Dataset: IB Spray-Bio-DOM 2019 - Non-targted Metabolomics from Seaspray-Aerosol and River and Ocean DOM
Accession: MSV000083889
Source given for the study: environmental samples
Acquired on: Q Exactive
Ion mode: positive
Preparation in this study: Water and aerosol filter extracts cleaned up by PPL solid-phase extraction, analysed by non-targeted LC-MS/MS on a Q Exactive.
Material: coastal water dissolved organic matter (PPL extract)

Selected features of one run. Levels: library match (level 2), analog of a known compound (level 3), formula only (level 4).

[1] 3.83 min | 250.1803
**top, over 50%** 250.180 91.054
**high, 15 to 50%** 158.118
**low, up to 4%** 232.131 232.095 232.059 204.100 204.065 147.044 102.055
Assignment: C15H24NO2+; most likely C15H24NO2 as [M]+. No structure assigned. Confidence 0.91.
Candidates, with the chance of each: C[N+](C)(CCCCCC(=O)O)Cc1ccccc1 as [M]+ (in silico), p=21%; 8-(benzylamino)octanoic acid, O=C(O)CCCCCCCNCc1ccccc1 as [M+H]+, p=3%; none of these, p=76%

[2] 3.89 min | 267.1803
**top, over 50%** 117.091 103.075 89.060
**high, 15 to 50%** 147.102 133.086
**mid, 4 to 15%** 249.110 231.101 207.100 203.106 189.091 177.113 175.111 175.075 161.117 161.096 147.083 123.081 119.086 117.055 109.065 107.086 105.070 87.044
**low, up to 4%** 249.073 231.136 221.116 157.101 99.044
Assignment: Peaks explained: 147.102 C7H15O3+, 117.091 C6H13O2+, 103.075 C5H11O2+, 89.060 C4H9O2+. C12H27O6+; most likely C12H26O6 as [M+H]+. No structure assigned. Confidence 0.96.
Candidates for C12H26O6 [M+H]+, with the chance of each: 3,6,9,12,15-Pentaoxaheptadecan-1-ol, CCOCCOCCOCCOCCOCCO, p=35%; none of these, p=65%

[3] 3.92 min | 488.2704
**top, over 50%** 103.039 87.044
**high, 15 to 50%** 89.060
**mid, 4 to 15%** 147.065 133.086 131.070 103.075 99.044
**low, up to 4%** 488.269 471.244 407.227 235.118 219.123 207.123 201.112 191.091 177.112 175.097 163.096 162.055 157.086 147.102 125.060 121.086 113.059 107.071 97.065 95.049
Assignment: Fragment formulas: 131.070 C6H11O3+, 103.039 C4H7O3+, 89.060 C4H9O2+, 87.044 C4H7O2+. C20H42NO12+; most likely C20H38O12 as [M+NH4]+. No structure assigned. Confidence 0.98.
Candidates for C20H38O12 [M+NH4]+, with the chance of each: CC(=O)OCCOCCOCCOCCOCCOCCOCCOCCOCC(=O)O, p=23%; COC(=O)CCOCCOCCOCCOCCOCCOCCOCCOCC(=O)O, p=13%; O=CCOCCOCCOCCOCCOCCOCCOCCOCCOCC(=O)O (in silico), p=5%; none of these, p=59%

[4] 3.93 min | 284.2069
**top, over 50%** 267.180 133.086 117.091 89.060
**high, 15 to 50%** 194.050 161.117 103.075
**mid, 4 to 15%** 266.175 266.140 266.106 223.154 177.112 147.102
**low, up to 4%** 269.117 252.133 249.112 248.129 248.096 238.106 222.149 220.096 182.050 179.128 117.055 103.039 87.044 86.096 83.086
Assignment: Assigned ions: 267.180 C12H27O6+, 223.154 C10H23O5+, 147.102 C7H15O3+, 117.091 C6H13O2+, 103.075 C5H11O2+, 89.060 C4H9O2+. C12H30NO6+; most likely C12H26O6 as [M+NH4]+. No structure assigned. Confidence 0.97.
Candidates for C12H26O6 [M+NH4]+, with the chance of each: 3,6,9,12,15-Pentaoxaheptadecan-1-ol, CCOCCOCCOCCOCCOCCO, p=30%; none of these, p=70%

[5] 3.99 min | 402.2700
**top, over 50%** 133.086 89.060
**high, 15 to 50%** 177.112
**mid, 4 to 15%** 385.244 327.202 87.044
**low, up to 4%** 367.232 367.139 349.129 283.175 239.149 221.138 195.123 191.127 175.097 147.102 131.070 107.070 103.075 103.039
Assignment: Fragments: 385.244 C17H37O9+, 327.202 C14H31O8+, 177.112 C8H17O4+, 89.060 C4H9O2+, 87.044 C4H7O2+. C17H40NO9+; most likely C17H36O9 as [M+NH4]+. No structure assigned. Confidence 0.98.
Candidates for C17H36O9 [M+NH4]+, with the chance of each: COCCOCCOCCOCCOCCOCCOCCOCCO, p=23%; OCCOCCOCCOCCCOCCOCCOCCOCCO (in silico), p=6%; OCCOCCOCCCOCCOCCOCCOCCOCCO (in silico), p=3%; none of these, p=68%

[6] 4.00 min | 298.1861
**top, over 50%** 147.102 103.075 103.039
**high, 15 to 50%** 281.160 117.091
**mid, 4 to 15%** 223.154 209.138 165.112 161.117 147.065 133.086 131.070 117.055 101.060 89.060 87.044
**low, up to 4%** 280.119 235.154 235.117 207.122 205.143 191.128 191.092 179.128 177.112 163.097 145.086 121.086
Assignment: Main product ions: 147.102 C7H15O3+, 103.075 C5H11O2+. C12H28NO7+; most likely C12H24O7 as [M+NH4]+. No structure assigned. Confidence 0.98.

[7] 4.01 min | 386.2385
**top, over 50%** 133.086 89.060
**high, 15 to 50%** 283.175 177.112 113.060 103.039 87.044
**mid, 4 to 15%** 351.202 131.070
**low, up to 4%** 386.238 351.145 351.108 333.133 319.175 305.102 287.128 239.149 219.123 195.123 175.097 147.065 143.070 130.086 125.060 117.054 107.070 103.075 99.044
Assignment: Assigned ions: 283.175 C12H27O7+, 89.060 C4H9O2+. C16H36NO9+; most likely C16H32O9 as [M+NH4]+. No structure assigned. Confidence 0.92.
Candidates for C16H32O9 [M+NH4]+, with the chance of each: COC(=O)CCOCCOCCOCCOCCOCCOCCO, p=13%; none of these, p=87%

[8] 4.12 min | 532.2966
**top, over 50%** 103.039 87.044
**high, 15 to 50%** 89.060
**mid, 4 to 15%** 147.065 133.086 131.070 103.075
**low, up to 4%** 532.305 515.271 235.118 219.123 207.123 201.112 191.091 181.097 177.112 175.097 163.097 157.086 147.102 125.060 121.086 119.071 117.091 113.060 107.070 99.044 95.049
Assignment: Assigned ions: 147.065 C6H11O4+, 131.070 C6H11O3+, 103.075 C5H11O2+, 103.039 C4H7O3+, 89.060 C4H9O2+, 87.044 C4H7O2+. C22H46NO13+; most likely C22H42O13 as [M+NH4]+. No structure assigned. Confidence 0.99.
Candidates for C22H42O13 [M+NH4]+, with the chance of each: CC(=O)OCCOCCOCCOCCOCCOCCOCCOCCOCCOCC(=O)O, p=43%; O=CCOCCOCCOCCOCCOCCOCCOCCOCCOCCOCC(=O)O, p=11%; COC(=O)CCOCCOCCOCCOCCOCCOCCOCCOCCOCC(=O)O, p=9%; none of these, p=37%

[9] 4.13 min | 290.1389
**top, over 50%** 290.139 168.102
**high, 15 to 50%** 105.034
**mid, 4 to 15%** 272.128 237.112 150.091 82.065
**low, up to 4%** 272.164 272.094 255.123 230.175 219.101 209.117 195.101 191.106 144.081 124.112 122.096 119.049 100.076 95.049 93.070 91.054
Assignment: Losses: H2O (water) to 272.128, C7H6O2 (benzoic acid) to 168.102. Characteristic ions: 105.034 benzoyl. Benzoylecgonine, C16H19NO4, [M+H]+, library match (level 2). SMILES CN1C2CCC1C(C(=O)O)C(OC(=O)c1ccccc1)C2

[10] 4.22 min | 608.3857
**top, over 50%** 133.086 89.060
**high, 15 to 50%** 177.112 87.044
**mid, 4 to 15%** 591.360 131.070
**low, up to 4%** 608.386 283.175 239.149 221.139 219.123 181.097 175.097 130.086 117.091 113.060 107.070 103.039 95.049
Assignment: Fragments: 221.139 C10H21O5+, 219.123 C10H19O5+, 177.112 C8H17O4+, 117.091 C6H13O2+, 89.060 C4H9O2+, 87.044 C4H7O2+. Level 3: C26H54O14 | [M+NH4]+ | HO-PEG13-OH or isomer | OCCOCCOCCOCCOCCOCCOCCOCCOCCOCCOCCOCCOCCO

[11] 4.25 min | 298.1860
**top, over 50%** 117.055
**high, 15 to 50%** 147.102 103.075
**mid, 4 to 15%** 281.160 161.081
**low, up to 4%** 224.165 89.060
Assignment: Main product ions: 281.160 C12H25O7+, 161.081 C7H13O4+, 147.102 C7H15O3+, 117.055 C5H9O3+, 103.075 C5H11O2+. C12H28NO7+; most likely C12H24O7 as [M+NH4]+. No structure assigned. Confidence 1.00.
Candidates for C12H24O7 [M+NH4]+, with the chance of each: COCCOCCOCCOCCOCC(=O)OC, p=43%; COCCOCCOCCOCCOC(=O)COC, p=25%; none of these, p=32%

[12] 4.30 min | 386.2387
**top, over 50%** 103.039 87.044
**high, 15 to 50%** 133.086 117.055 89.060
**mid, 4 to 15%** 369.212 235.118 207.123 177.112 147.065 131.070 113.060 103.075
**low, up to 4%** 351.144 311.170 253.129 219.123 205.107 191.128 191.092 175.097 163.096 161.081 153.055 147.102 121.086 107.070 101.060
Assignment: Fragments: 103.039 C4H7O3+, 89.060 C4H9O2+, 87.044 C4H7O2+. C16H36NO9+; most likely C16H32O9 as [M+NH4]+. No structure assigned. Confidence 0.99.
Candidates for C16H32O9 [M+NH4]+, with the chance of each: COC(=O)CCOCCOCCOCCOCCOCCOCCO, p=18%; COCCOCCOCCOCCOCCOCCOCC(=O)OC, p=4%; COCCOCCOCCOCCOCCOCCOCCC(=O)O, p=3%; none of these, p=75%

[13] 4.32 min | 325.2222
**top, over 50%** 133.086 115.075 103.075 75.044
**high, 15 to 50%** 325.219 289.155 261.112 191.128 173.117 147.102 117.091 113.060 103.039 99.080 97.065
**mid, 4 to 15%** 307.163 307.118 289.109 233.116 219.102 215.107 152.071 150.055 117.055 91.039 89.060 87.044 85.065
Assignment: Fragment formulas: 115.075 C6H11O2+, 75.044 C3H7O2+. C15H33O7+; most likely C15H32O7 as [M+H]+. No structure assigned. Confidence 0.91.
Candidates for C15H32O7 [M+H]+, with the chance of each: CC(O)COCC(COCC(C)OCC(C)O)OCC(C)O, p=12%; CC(O)COC(C)COCC(O)COC(C)COC(C)CO, p=5%; none of these, p=83%

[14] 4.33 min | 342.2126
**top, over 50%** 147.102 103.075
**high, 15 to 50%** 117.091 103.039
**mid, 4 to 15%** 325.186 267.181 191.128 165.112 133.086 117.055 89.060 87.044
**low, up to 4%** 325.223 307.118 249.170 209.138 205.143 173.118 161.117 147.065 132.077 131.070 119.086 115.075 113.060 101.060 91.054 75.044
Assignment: Peaks explained: 147.102 C7H15O3+, 103.075 C5H11O2+, 103.039 C4H7O3+. C14H32NO8+; most likely C14H28O8 as [M+NH4]+. No structure assigned. Confidence 0.98.

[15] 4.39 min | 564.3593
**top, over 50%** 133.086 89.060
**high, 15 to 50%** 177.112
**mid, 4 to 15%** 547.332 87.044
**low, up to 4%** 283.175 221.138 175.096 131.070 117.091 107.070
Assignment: Peaks explained: 177.112 C8H17O4+, 89.060 C4H9O2+, 87.044 C4H7O2+. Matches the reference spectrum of dodecaethylene glycol. Formula C24H50O13, ion [M+NH4]+, structure OCCOCCOCCOCCOCCOCCOCCOCCOCCOCCOCCOCCO.

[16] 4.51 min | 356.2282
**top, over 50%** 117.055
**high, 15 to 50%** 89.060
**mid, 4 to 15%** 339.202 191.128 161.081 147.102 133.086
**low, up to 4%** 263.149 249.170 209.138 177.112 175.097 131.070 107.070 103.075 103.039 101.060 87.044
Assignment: Fragments: 117.055 C5H9O3+, 89.060 C4H9O2+. C15H34NO8+; most likely C15H30O8 as [M+NH4]+. No structure assigned. Confidence 0.98.
Candidates for C15H30O8 [M+NH4]+, with the chance of each: CCOCCOCCOCCOCCOCCOCC(=O)OC, p=18%; COCCOCCOCCOCCOCCOCCC(=O)OC, p=9%; CCOC(=O)COCCOCCOCCOCCOCCOC, p=3%; none of these, p=70%

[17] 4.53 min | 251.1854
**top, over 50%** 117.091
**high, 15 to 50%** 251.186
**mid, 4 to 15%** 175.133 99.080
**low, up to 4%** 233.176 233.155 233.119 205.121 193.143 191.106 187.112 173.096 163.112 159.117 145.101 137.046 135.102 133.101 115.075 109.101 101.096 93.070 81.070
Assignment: Peaks explained: 175.133 C9H19O3+, 117.091 C6H13O2+, 99.080 C6H11O+. C12H27O5+; most likely C12H26O5 as [M+H]+. No structure assigned. Confidence 0.99.
Candidates for C12H26O5 [M+H]+, with the chance of each: CC(O)COCC(C)OC(C)COCC(C)O, p=29%; Tetrapropylene glycol, CC(O)COC(C)COC(C)COC(C)CO, p=18%; CC(O)COC(C)COCC(C)OCC(C)O, p=17%; 1-[2-[2-(2-hydroxypropoxy)propoxy]propoxy]propan-2-ol, CC(O)COCC(C)OCC(C)OCC(C)O, p=9%; 3-[3-[3-(3-hydroxypropoxy)propoxy]propoxy]propan-1-ol, OCCCOCCCOCCCOCCCO, p=9%; none of these, p=18%

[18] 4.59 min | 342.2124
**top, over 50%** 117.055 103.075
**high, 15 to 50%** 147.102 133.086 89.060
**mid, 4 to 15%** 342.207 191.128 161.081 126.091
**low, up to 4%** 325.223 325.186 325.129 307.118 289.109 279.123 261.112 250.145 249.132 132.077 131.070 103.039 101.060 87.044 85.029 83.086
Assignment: Fragments: 147.102 C7H15O3+, 117.055 C5H9O3+, 103.075 C5H11O2+, 89.060 C4H9O2+. The ion is C14H32NO8+. Confidence 1.00.

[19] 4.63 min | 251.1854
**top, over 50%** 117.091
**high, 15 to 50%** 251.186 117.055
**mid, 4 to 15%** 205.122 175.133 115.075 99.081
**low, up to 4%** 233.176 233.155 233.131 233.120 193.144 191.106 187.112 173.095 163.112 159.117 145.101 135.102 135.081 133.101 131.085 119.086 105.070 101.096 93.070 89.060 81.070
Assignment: Assigned ions: 175.133 C9H19O3+, 117.091 C6H13O2+, 117.055 C5H9O3+, 99.081 C6H11O+. C12H27O5+; most likely C12H26O5 as [M+H]+. No structure assigned. Confidence 0.98.

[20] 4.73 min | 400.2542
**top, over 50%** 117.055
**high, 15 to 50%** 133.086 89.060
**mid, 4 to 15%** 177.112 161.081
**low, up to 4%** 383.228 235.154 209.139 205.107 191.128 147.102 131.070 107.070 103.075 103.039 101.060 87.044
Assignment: Fragment formulas: 177.112 C8H17O4+, 161.081 C7H13O4+, 117.055 C5H9O3+, 89.060 C4H9O2+. C17H38NO9+; most likely C17H34O9 as [M+NH4]+. No structure assigned. Confidence 0.96.

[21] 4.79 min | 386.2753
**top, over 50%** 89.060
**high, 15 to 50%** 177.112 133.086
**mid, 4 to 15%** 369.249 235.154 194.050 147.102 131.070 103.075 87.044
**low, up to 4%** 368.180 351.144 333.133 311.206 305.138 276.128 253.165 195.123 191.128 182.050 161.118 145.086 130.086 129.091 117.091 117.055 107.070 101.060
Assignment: Main product ions: 369.249 C17H37O8+, 177.112 C8H17O4+, 147.102 C7H15O3+, 103.075 C5H11O2+, 89.060 C4H9O2+, 87.044 C4H7O2+. C17H40NO8+; most likely C17H36O8 as [M+NH4]+. No structure assigned. Confidence 0.98.
Candidates for C17H36O8 [M+NH4]+, with the chance of each: CC(O)COC(C)COC(C)COCCOCCOCCOCCO (in silico), p=7%; CC(CO)OCC(C)OCC(C)OCCOCCOCCOCCO (in silico), p=6%; none of these, p=87%

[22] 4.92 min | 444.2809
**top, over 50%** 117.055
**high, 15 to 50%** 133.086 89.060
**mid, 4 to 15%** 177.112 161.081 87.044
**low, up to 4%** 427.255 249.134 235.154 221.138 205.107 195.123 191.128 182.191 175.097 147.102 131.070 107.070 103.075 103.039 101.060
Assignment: Peaks explained: 177.112 C8H17O4+, 161.081 C7H13O4+, 117.055 C5H9O3+, 89.060 C4H9O2+. C19H42NO10+; most likely C19H38O10 as [M+NH4]+. No structure assigned. Confidence 0.94.
Candidates for C19H38O10 [M+NH4]+, with the chance of each: CCOC(=O)CCOCCOCCOCCOCCOCCOCCOCCO, p=30%; CCOCCOCCOCCOCCOCCOCCOCCOCC(=O)OC, p=22%; none of these, p=48%
